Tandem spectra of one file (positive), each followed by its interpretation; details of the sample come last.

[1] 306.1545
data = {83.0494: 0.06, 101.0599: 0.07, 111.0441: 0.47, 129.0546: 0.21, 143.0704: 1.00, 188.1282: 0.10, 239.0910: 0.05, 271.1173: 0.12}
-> Ion formula C13H24NO7+; adduct and structure open. Estimated probability 1.00. Elutes at 7.1 min.
Fragment ions: 83.0494 = C5H7O+; 101.0599 = C5H9O2+; 111.0441 = C6H7O2+; 129.0546 = C6H9O3+; 143.0704 = C7H11O3+; 188.1282 = C9H18NO3+; 239.0910 = C12H15O5+ (CH9NO2 lost); 271.1173 = C13H19O6+ (H2O + NH3 lost)

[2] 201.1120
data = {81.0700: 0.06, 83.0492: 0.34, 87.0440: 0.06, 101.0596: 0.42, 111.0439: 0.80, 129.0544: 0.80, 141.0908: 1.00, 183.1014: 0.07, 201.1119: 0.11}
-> Ion formula C10H17O4+; adduct and structure open. May be an in-source fragment. Estimated probability 0.99. Elutes at 6.9 min.
Fragment ions: 81.0700 = C6H9+; 83.0492 = C5H7O+; 87.0440 = C4H7O2+; 101.0596 = C5H9O2+; 111.0439 = C6H7O2+ (C4H10O2 lost); 129.0544 = C6H9O3+ (C4H8O lost); 141.0908 = C8H13O2+ (C2H4O2 lost); 183.1014 = C10H15O3+ (H2O lost); 201.1119 = precursor

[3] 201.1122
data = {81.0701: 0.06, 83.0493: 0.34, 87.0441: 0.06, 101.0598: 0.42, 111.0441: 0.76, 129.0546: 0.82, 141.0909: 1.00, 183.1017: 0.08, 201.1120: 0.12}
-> Ion formula C10H17O4+; adduct and structure open. Estimated probability 0.99. Elutes at 7.2 min.
Fragment ions: 81.0701 = C6H9+; 83.0493 = C5H7O+; 87.0441 = C4H7O2+; 101.0598 = C5H9O2+; 111.0441 = C6H7O2+ (C4H10O2 lost); 129.0546 = C6H9O3+ (C4H8O lost); 141.0909 = C8H13O2+ (C2H4O2 lost); 183.1017 = C10H15O3+ (H2O lost); 201.1120 = precursor

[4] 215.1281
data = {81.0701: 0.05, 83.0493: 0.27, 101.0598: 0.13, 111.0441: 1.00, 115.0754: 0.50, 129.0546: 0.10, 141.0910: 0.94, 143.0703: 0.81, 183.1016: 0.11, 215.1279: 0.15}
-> Ion formula C11H19O4+; adduct and structure open. Estimated probability 1.00. Elutes at 7.2 min.
Fragment ions: 81.0701 = C6H9+; 83.0493 = C5H7O+; 101.0598 = C5H9O2+; 111.0441 = C6H7O2+; 115.0754 = C6H11O2+; 129.0546 = C6H9O3+ (C5H10O lost); 141.0910 = C8H13O2+ (C3H6O2 lost); 143.0703 = C7H11O3+ (C4H8O lost); 183.1016 = C10H15O3+ (CH4O lost); 215.1279 = precursor

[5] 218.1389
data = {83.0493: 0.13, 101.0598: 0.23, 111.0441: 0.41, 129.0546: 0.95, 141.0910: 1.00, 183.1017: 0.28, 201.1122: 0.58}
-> Ion formula C10H20NO4+; adduct and structure open. Estimated probability 1.00. Elutes at 7.2 min.
Fragment ions: 83.0493 = C5H7O+; 101.0598 = C5H9O2+; 111.0441 = C6H7O2+; 129.0546 = C6H9O3+ (C4H11NO lost); 141.0910 = C8H13O2+ (C2H7NO2 lost); 183.1017 = C10H15O3+ (H2O + NH3 lost); 201.1122 = C10H17O4+ (NH3 lost)

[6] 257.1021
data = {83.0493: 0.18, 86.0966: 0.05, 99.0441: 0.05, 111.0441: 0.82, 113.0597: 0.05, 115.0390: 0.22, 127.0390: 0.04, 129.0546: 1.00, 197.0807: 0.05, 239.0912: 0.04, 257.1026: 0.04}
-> Ion formula C12H17O6+; adduct and structure open. Estimated probability 0.99. Elutes at 7.3 min.
Fragment ions: 83.0493 = C5H7O+; 99.0441 = C5H7O2+; 111.0441 = C6H7O2+; 113.0597 = C6H9O2+; 115.0390 = C5H7O3+; 127.0390 = C6H7O3+; 129.0546 = C6H9O3+; 197.0807 = C10H13O4+ (C2H4O2 lost); 239.0912 = C12H15O5+ (H2O lost); 257.1026 = precursor

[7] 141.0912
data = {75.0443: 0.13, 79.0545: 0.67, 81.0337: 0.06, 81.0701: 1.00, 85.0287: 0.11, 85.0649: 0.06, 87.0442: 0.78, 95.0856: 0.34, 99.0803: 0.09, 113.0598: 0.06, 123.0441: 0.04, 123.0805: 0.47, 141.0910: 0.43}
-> Ion formula C8H13O2+; adduct and structure open. Estimated probability 1.00. Elutes at 7.1 min.
Fragment ions: 75.0443 = C3H7O2+ (C5H6 lost); 79.0545 = C6H7+ (C2H6O2 lost); 81.0337 = C5H5O+ (C3H8O lost); 81.0701 = C6H9+ (C2H4O2 lost); 85.0287 = C4H5O2+ (C4H8 lost); 85.0649 = C5H9O+ (C3H4O lost); 87.0442 = C4H7O2+ (C4H6 lost); 95.0856 = C7H11+ (CH2O2 lost); 99.0803 = C6H11O+ (C2H2O lost); 113.0598 = C6H9O2+ (C2H4 lost); 123.0805 = C8H11O+ (H2O lost); 141.0910 = precursor

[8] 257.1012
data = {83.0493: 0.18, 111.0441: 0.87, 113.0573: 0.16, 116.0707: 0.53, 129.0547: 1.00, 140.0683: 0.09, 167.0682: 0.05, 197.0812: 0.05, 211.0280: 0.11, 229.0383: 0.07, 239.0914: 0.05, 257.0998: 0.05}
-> Ion formula C12H17O6+; adduct and structure open. Estimated probability 0.99. Elutes at 6.9 min.
Fragment ions: 83.0493 = C5H7O+; 111.0441 = C6H7O2+; 129.0547 = C6H9O3+; 197.0812 = C10H13O4+ (C2H4O2 lost); 239.0914 = C12H15O5+ (H2O lost); 257.0998 = precursor

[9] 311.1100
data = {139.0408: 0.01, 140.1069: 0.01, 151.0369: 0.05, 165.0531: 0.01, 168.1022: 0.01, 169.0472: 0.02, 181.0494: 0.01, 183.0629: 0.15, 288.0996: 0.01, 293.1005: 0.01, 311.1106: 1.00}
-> C13H20NaO7+; most likely C13H20O7 as [M+Na]+. No structure assigned. Estimated probability 0.95. Elutes at 6.9 min.
Structure candidates for C13H20O7 [M+Na]+, most likely first: 0.10 O=C(O)CCCCCC(=O)OC(=O)CCCCC(=O)O (in silico); 0.90 other
Fragment ions: 151.0369 = C6H8NaO3+; 165.0531 = C7H10NaO3+; 169.0472 = C6H10NaO4+; 181.0494 = C9H9O4+; 183.0629 = C7H12NaO4+; 293.1005 = C13H18NaO6+ (H2O lost); 311.1106 = precursor

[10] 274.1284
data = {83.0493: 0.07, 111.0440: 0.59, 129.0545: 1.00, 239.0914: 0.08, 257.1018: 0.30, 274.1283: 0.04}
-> Ion formula C12H20NO6+; adduct and structure open. Estimated probability 1.00. Elutes at 7.0 min.
Fragment ions: 83.0493 = C5H7O+; 111.0440 = C6H7O2+; 129.0545 = C6H9O3+; 239.0914 = C12H15O5+ (H2O + NH3 lost); 257.1018 = C12H17O6+ (NH3 lost); 274.1283 = precursor

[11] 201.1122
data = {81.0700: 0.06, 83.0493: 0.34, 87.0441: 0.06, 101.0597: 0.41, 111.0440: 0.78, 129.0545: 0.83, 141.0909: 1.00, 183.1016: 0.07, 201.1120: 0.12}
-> Ion formula C10H17O4+; adduct and structure open. Estimated probability 0.99. Elutes at 7.1 min.
Fragment ions: 81.0700 = C6H9+; 83.0493 = C5H7O+; 87.0441 = C4H7O2+; 101.0597 = C5H9O2+; 111.0440 = C6H7O2+ (C4H10O2 lost); 129.0545 = C6H9O3+ (C4H8O lost); 141.0909 = C8H13O2+ (C2H4O2 lost); 183.1016 = C10H15O3+ (H2O lost); 201.1120 = precursor

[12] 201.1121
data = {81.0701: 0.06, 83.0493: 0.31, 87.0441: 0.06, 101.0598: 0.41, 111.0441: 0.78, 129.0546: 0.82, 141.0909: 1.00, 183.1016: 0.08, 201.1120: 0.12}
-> Ion formula C10H17O4+; adduct and structure open. May be an in-source fragment. Estimated probability 0.99. Elutes at 7.0 min.
Fragment ions: 81.0701 = C6H9+; 83.0493 = C5H7O+; 87.0441 = C4H7O2+; 101.0598 = C5H9O2+; 111.0441 = C6H7O2+ (C4H10O2 lost); 129.0546 = C6H9O3+ (C4H8O lost); 141.0909 = C8H13O2+ (C2H4O2 lost); 183.1016 = C10H15O3+ (H2O lost); 201.1120 = precursor

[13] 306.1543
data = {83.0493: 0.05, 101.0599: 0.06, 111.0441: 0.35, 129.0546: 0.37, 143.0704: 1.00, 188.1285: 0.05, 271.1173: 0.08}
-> Ion formula C13H24NO7+; adduct and structure open. Estimated probability 1.00. Elutes at 7.0 min.
Fragment ions: 83.0493 = C5H7O+; 101.0599 = C5H9O2+; 111.0441 = C6H7O2+; 129.0546 = C6H9O3+; 143.0704 = C7H11O3+; 188.1285 = C9H18NO3+; 271.1173 = C13H19O6+ (H2O + NH3 lost)

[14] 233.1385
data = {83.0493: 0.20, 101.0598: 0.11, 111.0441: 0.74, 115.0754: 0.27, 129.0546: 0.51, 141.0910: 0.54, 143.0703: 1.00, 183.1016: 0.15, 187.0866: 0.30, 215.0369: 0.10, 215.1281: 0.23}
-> C11H21O5+; most likely C11H20O5 as [M+H]+. No structure assigned. Estimated probability 0.99. Elutes at 7.2 min.
Fragment ions: 83.0493 = C5H7O+; 101.0598 = C5H9O2+; 111.0441 = C6H7O2+; 115.0754 = C6H11O2+; 129.0546 = C6H9O3+; 141.0910 = C8H13O2+ (C3H8O3 lost); 143.0703 = C7H11O3+ (C4H10O2 lost); 183.1016 = C10H15O3+ (CH6O2 lost); 215.1281 = C11H19O4+ (H2O lost)

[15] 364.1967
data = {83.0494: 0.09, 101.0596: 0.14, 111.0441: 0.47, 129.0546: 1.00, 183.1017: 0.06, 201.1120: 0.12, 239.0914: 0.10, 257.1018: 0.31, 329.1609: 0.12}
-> C16H30NO8+; most likely C16H26O8 as [M+NH4]+. No structure assigned. Estimated probability 0.97. Elutes at 7.1 min.
Fragment ions: 83.0494 = C5H7O+; 101.0596 = C5H9O2+; 111.0441 = C6H7O2+; 129.0546 = C6H9O3+; 183.1017 = C10H15O3+; 201.1120 = C10H17O4+; 329.1609 = C16H25O7+ (H2O + NH3 lost)

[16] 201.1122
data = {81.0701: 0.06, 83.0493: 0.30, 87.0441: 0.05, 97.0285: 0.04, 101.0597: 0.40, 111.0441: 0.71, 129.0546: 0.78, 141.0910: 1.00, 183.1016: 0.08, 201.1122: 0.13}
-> Ion formula C10H17O4+; adduct and structure open. Estimated probability 0.99. Elutes at 7.3 min.
Fragment ions: 81.0701 = C6H9+; 83.0493 = C5H7O+; 87.0441 = C4H7O2+; 97.0285 = C5H5O2+; 101.0597 = C5H9O2+; 111.0441 = C6H7O2+ (C4H10O2 lost); 129.0546 = C6H9O3+ (C4H8O lost); 141.0910 = C8H13O2+ (C2H4O2 lost); 183.1016 = C10H15O3+ (H2O lost); 201.1122 = precursor

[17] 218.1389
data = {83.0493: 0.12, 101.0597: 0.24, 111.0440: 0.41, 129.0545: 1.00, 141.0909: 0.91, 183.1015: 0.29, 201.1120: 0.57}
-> Ion formula C10H20NO4+; adduct and structure open. Estimated probability 1.00. Elutes at 6.9 min.
Fragment ions: 83.0493 = C5H7O+; 101.0597 = C5H9O2+; 111.0440 = C6H7O2+; 129.0545 = C6H9O3+ (C4H11NO lost); 141.0909 = C8H13O2+ (C2H7NO2 lost); 183.1015 = C10H15O3+ (H2O + NH3 lost); 201.1120 = C10H17O4+ (NH3 lost)

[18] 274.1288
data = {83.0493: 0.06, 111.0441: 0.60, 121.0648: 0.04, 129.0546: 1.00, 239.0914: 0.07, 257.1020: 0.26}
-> Ion formula C12H20NO6+; adduct and structure open. Estimated probability 1.00. Elutes at 7.1 min.
Fragment ions: 83.0493 = C5H7O+; 111.0441 = C6H7O2+; 121.0648 = C8H9O+; 129.0546 = C6H9O3+; 239.0914 = C12H15O5+ (H2O + NH3 lost); 257.1020 = C12H17O6+ (NH3 lost)

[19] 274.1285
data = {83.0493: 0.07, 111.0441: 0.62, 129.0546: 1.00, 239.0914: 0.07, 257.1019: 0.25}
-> Ion formula C12H20NO6+; adduct and structure open. Estimated probability 1.00. Elutes at 7.3 min.
Fragment ions: 83.0493 = C5H7O+; 111.0441 = C6H7O2+; 129.0546 = C6H9O3+; 239.0914 = C12H15O5+ (H2O + NH3 lost); 257.1019 = C12H17O6+ (NH3 lost)

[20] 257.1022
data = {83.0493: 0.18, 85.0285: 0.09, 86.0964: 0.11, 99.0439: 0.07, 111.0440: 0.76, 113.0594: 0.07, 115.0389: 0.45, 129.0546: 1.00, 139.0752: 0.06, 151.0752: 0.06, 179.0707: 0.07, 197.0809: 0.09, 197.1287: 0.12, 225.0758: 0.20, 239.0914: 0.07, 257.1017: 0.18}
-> Level 4: C12H17O6+. Co-elutes with scan 15, which gives this ion as a fragment: possibly formed in the source. Elutes at 7.1 min.
Fragment ions: 83.0493 = C5H7O+; 85.0285 = C4H5O2+; 99.0439 = C5H7O2+; 111.0440 = C6H7O2+; 113.0594 = C6H9O2+; 115.0389 = C5H7O3+; 129.0546 = C6H9O3+; 139.0752 = C8H11O2+; 151.0752 = C9H11O2+; 179.0707 = C10H11O3+ (C2H6O3 lost); 197.0809 = C10H13O4+ (C2H4O2 lost); 225.0758 = C11H13O5+ (CH4O lost); 239.0914 = C12H15O5+ (H2O lost); 257.1017 = precursor

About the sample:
Organism or sample type: Serratia plymuthica
Mass spectrometer: Q-Exactive
Preparation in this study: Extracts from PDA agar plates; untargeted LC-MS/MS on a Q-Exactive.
Treatment: monoculture
Medium: PDA agar
Data set: Fusarium - Serratia Interaction
